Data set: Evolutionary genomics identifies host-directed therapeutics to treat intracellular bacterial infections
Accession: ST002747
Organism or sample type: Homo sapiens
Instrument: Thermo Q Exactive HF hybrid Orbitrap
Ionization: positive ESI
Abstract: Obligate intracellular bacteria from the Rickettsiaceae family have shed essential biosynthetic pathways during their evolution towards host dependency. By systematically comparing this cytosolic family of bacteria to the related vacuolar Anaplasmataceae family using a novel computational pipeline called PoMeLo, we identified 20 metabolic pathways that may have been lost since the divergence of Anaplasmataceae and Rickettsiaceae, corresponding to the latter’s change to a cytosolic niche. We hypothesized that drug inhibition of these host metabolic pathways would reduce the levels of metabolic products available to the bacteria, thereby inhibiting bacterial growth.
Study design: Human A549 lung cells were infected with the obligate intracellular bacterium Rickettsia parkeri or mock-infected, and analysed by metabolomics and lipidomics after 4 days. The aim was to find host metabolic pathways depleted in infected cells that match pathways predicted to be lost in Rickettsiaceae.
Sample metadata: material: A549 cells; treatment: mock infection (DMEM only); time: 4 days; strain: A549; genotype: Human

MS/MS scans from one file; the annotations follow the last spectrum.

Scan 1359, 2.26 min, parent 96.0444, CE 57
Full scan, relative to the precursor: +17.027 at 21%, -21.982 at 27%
strong (>30%): 96.044 [C5H6NO+ precursor]
medium (5-30%): 79.042 [C5H5N+•] 78.033 [C5H4N+ (loss of H2O)] 80.054
Scan 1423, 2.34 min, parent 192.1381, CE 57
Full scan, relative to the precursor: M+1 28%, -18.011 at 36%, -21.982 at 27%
strong (>30%): 67.054 [C5H7+] 81.070 [C6H9+] 70.065 [C4H8N+] 98.060 [C5H8NO+ (loss of C7H10)] 79.054 [C6H7+] 91.054 [C7H7+] 84.081 [C5H10N+] 93.070 [C7H9+ (loss of C5H9NO)] 84.044 [C4H6NO+] 55.054 [C4H7+] 95.049 [C6H7O+ (loss of C6H11N)] 95.085 [C7H11+ (loss of C5H7NO)]
medium (5-30%): 69.070 [C5H9+] 56.050 [C3H6N+] 55.018 [C3H3O+] 138.091 [C8H12NO+ (loss of C4H6)] 149.059 96.081 [C6H10N+ (loss of C6H8O)] 98.096 [C6H12N+ (loss of C6H6O)] 105.070 [C8H9+ (loss of C4H9NO)] 124.076 [C7H10NO+ (loss of C5H8)] 65.038 [C5H5+] 134.085 177.059
Scan 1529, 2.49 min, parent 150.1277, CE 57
strong (>30%): 150.128 [C10H16N+ precursor] 91.054 [C7H7+ (loss of C3H9N)] 94.065 [C6H8N+ (loss of C4H8)] 122.060 67.054 [C5H7+ (loss of C5H9N)]
medium (5-30%): 65.039 [C5H5+ (loss of C5H11N)] 106.065 [C7H8N+ (loss of C3H8)] 104.892 53.039 [C4H5+ (loss of C6H11N)] 97.060

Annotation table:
1359 (96.0444): The ion is C5H6NO+. May be an in-source fragment. Confidence 1.00.
1423 (192.1381): The ion is C12H18NO+.
1529 (150.1277): The ion is C10H16N+.
